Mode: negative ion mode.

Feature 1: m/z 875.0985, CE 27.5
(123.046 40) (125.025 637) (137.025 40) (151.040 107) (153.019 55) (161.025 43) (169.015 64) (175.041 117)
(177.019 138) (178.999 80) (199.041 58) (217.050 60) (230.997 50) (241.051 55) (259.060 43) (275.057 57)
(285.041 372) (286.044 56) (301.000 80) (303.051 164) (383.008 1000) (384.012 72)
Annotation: Not annotated.

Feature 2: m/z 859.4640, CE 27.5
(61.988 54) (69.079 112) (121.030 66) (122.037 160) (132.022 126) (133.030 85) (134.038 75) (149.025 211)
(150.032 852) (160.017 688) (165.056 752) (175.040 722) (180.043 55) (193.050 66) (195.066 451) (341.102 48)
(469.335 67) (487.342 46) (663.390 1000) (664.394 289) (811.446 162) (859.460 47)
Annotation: No annotation.

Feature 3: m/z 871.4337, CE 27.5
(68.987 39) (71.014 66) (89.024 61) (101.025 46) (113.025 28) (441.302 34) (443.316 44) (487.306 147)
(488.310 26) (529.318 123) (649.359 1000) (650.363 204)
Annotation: C43H67O18-; most likely C41H64O16 as [M+CH3COO]-. No structure assigned. (p = 0.97).
Assigned peaks: 649.359 = C35H53O11-; 529.318 = C31H45O7-; 487.306 = C29H43O6-; 443.316 = C28H43O4-; 101.025 = C4H5O3-; 89.024 = C3H5O3-; 71.014 = C3H3O2-

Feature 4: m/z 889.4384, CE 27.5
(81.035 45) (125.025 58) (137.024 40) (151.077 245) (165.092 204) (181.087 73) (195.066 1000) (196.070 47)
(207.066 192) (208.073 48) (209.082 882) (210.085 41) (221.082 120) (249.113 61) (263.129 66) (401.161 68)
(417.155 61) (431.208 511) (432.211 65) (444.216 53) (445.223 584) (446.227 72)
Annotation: Not annotated.

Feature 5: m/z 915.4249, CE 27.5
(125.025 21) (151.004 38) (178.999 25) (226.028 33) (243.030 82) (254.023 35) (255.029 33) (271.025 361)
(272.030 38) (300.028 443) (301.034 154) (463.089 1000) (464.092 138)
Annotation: Not annotated.

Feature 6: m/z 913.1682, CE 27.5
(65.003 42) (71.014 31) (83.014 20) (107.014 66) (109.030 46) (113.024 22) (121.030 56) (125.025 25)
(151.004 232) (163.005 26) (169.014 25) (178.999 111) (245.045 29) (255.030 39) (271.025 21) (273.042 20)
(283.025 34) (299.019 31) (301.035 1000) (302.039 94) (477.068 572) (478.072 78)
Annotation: Not annotated.

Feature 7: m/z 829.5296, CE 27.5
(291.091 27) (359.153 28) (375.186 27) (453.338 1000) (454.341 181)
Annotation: No annotation.

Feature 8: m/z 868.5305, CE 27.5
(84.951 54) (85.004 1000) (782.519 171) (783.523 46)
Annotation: Unknown.

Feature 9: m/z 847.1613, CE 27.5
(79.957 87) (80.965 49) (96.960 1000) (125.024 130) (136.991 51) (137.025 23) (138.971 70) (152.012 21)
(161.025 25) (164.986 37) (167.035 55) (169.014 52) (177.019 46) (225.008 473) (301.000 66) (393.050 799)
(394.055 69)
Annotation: Unassigned.

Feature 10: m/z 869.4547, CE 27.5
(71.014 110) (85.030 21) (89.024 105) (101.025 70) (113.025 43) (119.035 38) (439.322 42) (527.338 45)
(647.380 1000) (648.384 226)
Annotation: C44H69O17-; most likely C42H66O15 as [M+CH3COO]-. No structure assigned. Class: Prenol lipids. (p = 0.97).
Assigned peaks: 647.380 = C36H55O10-; 527.338 = C32H47O6-; 439.322 = C29H43O3-; 113.025 = C5H5O3-; 101.025 = C4H5O3-; 89.024 = C3H5O3-; 71.014 = C3H3O2-

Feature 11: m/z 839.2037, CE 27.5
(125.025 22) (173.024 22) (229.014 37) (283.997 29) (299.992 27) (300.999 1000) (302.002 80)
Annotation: No confident match or formula.

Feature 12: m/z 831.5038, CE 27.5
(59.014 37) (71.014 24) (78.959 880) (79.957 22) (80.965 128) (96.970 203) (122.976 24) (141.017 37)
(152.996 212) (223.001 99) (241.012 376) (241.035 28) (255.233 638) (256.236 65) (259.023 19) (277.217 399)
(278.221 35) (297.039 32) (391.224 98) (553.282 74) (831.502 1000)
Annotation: [M-H]- of PI 16:0_18:3, C43H77O13P (rule-based lipid annotation).
Assigned peaks: 831.502 = C43H76O13P- precursor; 277.217 = C18H29O2-; 255.233 = C16H31O2-; 241.012 = C6H10O8P-; 223.001 = C6H8O7P-; 152.996 = C3H6O5P-; 96.970 = H2O4P-; 78.959 = O3P-; 59.014 = C2H3O2-

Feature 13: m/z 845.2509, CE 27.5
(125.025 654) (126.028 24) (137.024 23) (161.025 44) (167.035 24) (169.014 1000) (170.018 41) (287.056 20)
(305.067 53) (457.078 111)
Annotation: Unknown.

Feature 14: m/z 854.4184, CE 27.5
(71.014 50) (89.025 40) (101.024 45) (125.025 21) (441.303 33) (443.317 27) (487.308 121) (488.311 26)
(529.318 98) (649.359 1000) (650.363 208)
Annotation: Not annotated.

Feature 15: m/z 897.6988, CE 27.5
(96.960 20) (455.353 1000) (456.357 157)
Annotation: Not annotated.

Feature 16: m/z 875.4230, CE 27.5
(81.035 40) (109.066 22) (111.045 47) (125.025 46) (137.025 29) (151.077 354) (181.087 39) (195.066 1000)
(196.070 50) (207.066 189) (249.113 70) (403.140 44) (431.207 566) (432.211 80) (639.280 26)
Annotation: No annotation.

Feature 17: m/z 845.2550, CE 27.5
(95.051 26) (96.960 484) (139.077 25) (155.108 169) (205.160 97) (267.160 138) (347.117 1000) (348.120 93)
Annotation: Unknown.

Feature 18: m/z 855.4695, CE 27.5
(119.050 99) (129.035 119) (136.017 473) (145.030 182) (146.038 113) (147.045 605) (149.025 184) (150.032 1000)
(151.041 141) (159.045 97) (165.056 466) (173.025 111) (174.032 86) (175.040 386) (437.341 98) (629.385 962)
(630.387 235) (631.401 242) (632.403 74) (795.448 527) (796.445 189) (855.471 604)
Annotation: Unassigned.

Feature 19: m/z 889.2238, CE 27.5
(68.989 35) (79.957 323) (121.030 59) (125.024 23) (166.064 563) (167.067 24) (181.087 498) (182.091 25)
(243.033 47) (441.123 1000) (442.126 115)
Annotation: No annotation.

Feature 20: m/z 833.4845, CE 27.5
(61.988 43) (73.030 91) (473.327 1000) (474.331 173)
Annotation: Not annotated.

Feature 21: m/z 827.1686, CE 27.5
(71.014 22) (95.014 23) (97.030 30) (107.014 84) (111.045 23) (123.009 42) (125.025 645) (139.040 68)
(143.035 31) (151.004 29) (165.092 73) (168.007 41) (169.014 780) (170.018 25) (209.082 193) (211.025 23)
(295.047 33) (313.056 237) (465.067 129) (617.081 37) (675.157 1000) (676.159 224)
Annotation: C38H35O21-; most likely C38H36O21 as [M-H]-. No structure assigned. (p = 0.98).
Assigned peaks: 675.157 = C31H31O17-; 465.067 = C20H17O13-; 313.056 = C13H13O9-; 209.082 = C11H13O4-; 169.014 = C7H5O5-; 165.092 = C10H13O2-; 139.040 = C7H7O3-; 125.025 = C6H5O3-

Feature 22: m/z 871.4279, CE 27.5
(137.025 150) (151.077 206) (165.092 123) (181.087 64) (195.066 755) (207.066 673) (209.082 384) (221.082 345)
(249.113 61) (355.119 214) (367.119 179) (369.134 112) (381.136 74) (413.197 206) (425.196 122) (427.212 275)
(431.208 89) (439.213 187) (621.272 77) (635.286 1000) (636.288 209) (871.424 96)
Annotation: Unassigned.

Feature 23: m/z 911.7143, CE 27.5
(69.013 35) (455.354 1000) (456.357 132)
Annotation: Composition C60H95O6-; not identified further. (p = 0.93).
Assigned peaks: 455.354 = C30H47O3-

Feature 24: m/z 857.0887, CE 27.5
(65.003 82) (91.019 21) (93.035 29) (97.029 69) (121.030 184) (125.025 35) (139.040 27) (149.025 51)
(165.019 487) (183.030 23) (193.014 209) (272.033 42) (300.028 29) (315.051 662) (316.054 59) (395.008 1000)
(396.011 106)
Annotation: No annotation.

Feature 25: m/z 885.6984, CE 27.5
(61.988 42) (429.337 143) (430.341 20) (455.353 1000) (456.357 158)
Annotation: No confident match or formula.

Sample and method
Organism listed for the study: Callistemon rigidus
MS platform: Q Exactive
Data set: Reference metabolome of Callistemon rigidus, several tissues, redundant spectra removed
